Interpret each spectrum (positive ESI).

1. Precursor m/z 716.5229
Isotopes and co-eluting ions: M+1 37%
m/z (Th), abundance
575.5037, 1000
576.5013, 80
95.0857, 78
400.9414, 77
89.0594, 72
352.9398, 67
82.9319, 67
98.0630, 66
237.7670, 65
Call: PE 34:2, C39H74NO8P, [M+H]+; phosphatidylethanolamine by its class-specific fragments. Sum composition; the individual chains are not resolved. Observed at 12.5 min. Collision energy 30.
Peaks:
575.5037 C37H67O4+
95.0857 C7H11+

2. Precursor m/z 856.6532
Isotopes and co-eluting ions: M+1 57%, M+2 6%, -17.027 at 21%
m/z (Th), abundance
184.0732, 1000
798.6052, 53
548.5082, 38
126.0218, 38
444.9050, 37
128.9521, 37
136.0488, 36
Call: Not annotated. Observed at 12.6 min. Collision energy 30.

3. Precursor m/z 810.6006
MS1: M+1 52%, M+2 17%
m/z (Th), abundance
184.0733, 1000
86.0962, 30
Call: Ion C46H85NO8P+, likely [M+H]+ of C46H84NO8P; structure open. Class: Glycerophospholipids. Estimated probability 1.00. Observed at 12.6 min. Collision energy 30.
Peaks:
184.0733 C5H15NO4P+

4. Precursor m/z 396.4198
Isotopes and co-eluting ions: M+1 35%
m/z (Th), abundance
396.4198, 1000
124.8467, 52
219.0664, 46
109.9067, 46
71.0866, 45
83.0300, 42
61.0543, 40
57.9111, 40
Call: No annotation. Observed at 12.5 min. Collision energy 30.

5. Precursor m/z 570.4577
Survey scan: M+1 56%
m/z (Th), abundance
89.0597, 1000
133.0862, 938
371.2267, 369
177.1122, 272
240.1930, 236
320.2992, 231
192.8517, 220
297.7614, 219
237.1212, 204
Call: Ion formula C29H64NO9+; adduct and structure open. Estimated probability 0.97. Observed at 12.6 min. Collision energy 30.
Peaks:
371.2267 C16H35O9+
177.1122 C8H17O4+
133.0862 C6H13O3+
89.0597 C4H9O2+

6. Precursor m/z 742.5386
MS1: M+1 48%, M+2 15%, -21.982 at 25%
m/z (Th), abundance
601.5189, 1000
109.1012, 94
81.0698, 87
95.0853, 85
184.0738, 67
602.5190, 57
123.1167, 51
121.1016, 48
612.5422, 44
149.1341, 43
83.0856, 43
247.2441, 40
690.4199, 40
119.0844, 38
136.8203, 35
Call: Ion formula C41H77NO8P+; adduct and structure open. Estimated probability 1.00. Observed at 12.6 min. Collision energy 30.
Peaks:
601.5189 C39H69O4+
184.0738 C5H15NO4P+
123.1167 C9H15+
121.1016 C9H13+
109.1012 C8H13+
95.0853 C7H11+
83.0856 C6H11+
81.0698 C6H9+

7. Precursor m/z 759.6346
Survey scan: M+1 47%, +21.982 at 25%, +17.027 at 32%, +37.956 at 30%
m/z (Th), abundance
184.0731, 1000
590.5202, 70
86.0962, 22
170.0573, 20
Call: Level 3: SM 38:1;O2 | C43H87N2O6P | [M+H]+. Sum composition; the individual chains are not resolved. Observed at 12.6 min. Collision energy 30.
Peaks:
184.0731 C5H15NO4P+

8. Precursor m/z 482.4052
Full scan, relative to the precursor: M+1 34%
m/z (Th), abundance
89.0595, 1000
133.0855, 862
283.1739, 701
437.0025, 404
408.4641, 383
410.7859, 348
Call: Ion C25H56NO7+, likely [M+NH4]+ of C25H52O7; structure open. Class: Organooxygen compounds. Estimated probability 0.95. Observed at 12.5 min. Collision energy 30.
Structure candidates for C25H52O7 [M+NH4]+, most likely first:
CCCCCCCCCCCCCOCCOCCOCCOCCOCCOCCO 0.30
CCCCCCCCCCCC(C)OCCOCCOCCOCCOCCOCCO (in silico) 0.04
CC(C)CCCCCCCCCCOCCOCCOCCOCCOCCOCCO 0.03
other 0.63
Peaks:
283.1739 C12H27O7+

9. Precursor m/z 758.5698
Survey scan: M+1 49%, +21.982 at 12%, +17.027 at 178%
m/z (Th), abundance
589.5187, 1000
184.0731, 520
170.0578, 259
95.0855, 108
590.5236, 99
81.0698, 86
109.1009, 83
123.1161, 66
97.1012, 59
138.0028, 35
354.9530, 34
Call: Level 3: PC 34:2 | C42H80NO8P | [M+H]+. Only the total of carbons and double bonds is known. Observed at 12.6 min. Collision energy 30.
Peaks:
589.5187 C38H69O4+
184.0731 C5H15NO4P+
170.0578 C4H13NO4P+
123.1161 C9H15+
109.1009 C8H13+
97.1012 C7H13+
95.0855 C7H11+
81.0698 C6H9+

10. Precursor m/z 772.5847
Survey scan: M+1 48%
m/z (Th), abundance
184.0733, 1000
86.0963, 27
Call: Ion C43H83NO8P+, likely [M+H]+ of C43H82NO8P; structure open. Estimated probability 0.99. Observed at 12.6 min. Collision energy 30.
Peaks:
184.0733 C5H15NO4P+

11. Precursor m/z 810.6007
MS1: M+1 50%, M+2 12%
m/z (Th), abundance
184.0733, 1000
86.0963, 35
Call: Ion C46H85NO8P+, likely [M+H]+ of C46H84NO8P; structure open. Class: Glycerophospholipids. Estimated probability 1.00. Observed at 12.5 min. Collision energy 30.
Peaks:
184.0733 C5H15NO4P+

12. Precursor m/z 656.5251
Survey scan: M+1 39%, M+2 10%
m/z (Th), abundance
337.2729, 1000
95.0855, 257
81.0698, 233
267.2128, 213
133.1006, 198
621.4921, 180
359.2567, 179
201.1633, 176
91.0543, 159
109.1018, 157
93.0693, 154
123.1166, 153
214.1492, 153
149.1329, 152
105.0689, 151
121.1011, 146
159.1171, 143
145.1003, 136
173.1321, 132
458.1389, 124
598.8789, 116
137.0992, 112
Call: Ion C41H70NO5+, likely [M+NH4]+ of C41H66O5; structure open. Estimated probability 0.93. Observed at 12.6 min. Collision energy 30.
Peaks:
359.2567 C23H35O3+
337.2729 C21H37O3+
201.1633 C15H21+
173.1321 C13H17+
159.1171 C12H15+
149.1329 C11H17+
145.1003 C11H13+
133.1006 C10H13+
123.1166 C9H15+
121.1011 C9H13+
109.1018 C8H13+
105.0689 C8H9+
95.0855 C7H11+
93.0693 C7H9+
91.0543 C7H7+
81.0698 C6H9+

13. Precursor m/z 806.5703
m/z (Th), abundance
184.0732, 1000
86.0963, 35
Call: [M+H]+ of PC 38:6, C46H80NO8P. Estimated probability 0.96. Observed at 12.6 min. Collision energy 30.
Peaks:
184.0732 C5H15NO4P+

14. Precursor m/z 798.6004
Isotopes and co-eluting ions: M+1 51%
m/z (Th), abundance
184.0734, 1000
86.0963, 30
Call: Ion formula probably C45H85NO8P+. Observed at 12.6 min. Collision energy 30.
Peaks:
184.0734 C5H15NO4P+

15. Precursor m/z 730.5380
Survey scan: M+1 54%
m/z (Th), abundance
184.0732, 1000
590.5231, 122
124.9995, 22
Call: Level 3: PC 32:2 | C40H76NO8P | [M+H]+. Sum composition; the individual chains are not resolved. Observed at 12.6 min. Collision energy 30.
Peaks:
184.0732 C5H15NO4P+

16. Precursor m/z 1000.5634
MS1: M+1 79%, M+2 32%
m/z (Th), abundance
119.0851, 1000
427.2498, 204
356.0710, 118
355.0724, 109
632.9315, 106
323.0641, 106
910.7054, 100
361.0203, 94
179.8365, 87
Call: No confident match or formula. Observed at 12.5 min. Collision energy 30.

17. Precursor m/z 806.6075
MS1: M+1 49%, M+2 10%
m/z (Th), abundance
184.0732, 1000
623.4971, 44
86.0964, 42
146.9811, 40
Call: Ion C47H85NO7P+, likely [M+H]+ of C47H84NO7P; structure open. Estimated probability 0.97. Observed at 12.5 min. Collision energy 30.
Peaks:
184.0732 C5H15NO4P+
86.0964 C5H12N+

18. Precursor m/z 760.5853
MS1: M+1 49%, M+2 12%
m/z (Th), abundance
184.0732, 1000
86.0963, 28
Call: Ion C42H83NO8P+, likely [M+H]+ of C42H82NO8P; structure open. Class: Glycerophospholipids. Estimated probability 0.94. Observed at 12.6 min. Collision energy 30.
Peaks:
184.0732 C5H15NO4P+

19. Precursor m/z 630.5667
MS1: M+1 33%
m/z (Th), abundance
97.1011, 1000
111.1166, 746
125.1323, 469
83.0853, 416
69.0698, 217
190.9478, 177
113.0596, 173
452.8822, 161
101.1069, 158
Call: Ion C37H76NO6+, likely [M+NH4]+ of C37H72O6; structure open. Estimated probability 0.91. Observed at 12.5 min. Collision energy 30.
Structure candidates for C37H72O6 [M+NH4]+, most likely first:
CC(CCCCCCCCCCCCCCCCCCCCCCCCCCCCC(=O)O)OC1OC(C)C(O)CC1O 0.17
other 0.83
Peaks:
125.1323 C9H17+
113.0596 C6H9O2+
111.1166 C8H15+
97.1011 C7H13+
83.0853 C6H11+
69.0698 C5H9+

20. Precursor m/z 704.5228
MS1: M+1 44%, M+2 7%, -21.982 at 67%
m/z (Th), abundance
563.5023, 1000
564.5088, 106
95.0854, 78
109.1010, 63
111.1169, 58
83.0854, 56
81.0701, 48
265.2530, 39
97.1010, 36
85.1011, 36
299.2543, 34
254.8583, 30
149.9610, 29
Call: [M+H]+ of PE 33:1, C38H74NO8P (rule-based lipid annotation). Observed at 12.5 min. Collision energy 30.
Peaks:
563.5023 C36H67O4+
111.1169 C8H15+
109.1010 C8H13+
95.0854 C7H11+
83.0854 C6H11+
81.0701 C6H9+

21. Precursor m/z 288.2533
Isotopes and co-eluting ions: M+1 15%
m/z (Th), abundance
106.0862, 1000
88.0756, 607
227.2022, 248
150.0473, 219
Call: Lauryl diethanolamide, CCCCCCCCCCCC(=O)N(CCO)CCO or a close isomer (C16H33NO3, [M+H]+). Estimated probability 0.98. Observed at 12.6 min. Collision energy 30.
Structure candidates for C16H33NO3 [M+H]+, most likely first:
Lauryl diethanolamide, CCCCCCCCCCCC(=O)N(CCO)CCO 0.16
other 0.84
Peaks:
106.0862 C4H12NO2+
88.0756 C4H10NO+

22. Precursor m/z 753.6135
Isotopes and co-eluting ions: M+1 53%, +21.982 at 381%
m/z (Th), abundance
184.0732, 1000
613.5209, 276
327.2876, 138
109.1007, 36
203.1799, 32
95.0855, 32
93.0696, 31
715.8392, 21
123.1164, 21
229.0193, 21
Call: Unknown. Observed at 12.6 min. Collision energy 30.

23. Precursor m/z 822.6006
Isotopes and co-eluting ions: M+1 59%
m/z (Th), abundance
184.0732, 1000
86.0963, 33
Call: Ion formula probably C47H85NO8P+. Observed at 12.6 min. Collision energy 30.
Peaks:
184.0732 C5H15NO4P+

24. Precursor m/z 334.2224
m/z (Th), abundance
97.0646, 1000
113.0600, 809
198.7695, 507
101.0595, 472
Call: Ion formula C16H32NO6+; adduct and structure open. Estimated probability 0.91. Observed at 12.5 min. Collision energy 30.
Peaks:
113.0600 C6H9O2+
101.0595 C5H9O2+
97.0646 C6H9O+

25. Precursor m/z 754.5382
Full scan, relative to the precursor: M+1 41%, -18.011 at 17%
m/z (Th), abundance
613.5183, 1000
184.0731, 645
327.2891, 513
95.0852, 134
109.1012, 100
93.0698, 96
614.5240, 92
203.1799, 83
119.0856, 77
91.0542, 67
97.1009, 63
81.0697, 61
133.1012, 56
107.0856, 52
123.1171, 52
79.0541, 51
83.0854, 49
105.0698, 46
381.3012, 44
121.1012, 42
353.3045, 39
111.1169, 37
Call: Ion formula C42H77NO8P+; adduct and structure open. Estimated probability 1.00. Observed at 12.6 min. Collision energy 30.
Peaks:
613.5183 C40H69O4+
327.2891 C20H39O3+
203.1799 C15H23+
184.0731 C5H15NO4P+
133.1012 C10H13+
123.1171 C9H15+
121.1012 C9H13+
119.0856 C9H11+
109.1012 C8H13+
107.0856 C8H11+
105.0698 C8H9+
97.1009 C7H13+
95.0852 C7H11+
93.0698 C7H9+
91.0542 C7H7+
83.0854 C6H11+
81.0697 C6H9+
79.0541 C6H7+

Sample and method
MS platform: Thermo Orbitrap ID-X Tribrid
Sample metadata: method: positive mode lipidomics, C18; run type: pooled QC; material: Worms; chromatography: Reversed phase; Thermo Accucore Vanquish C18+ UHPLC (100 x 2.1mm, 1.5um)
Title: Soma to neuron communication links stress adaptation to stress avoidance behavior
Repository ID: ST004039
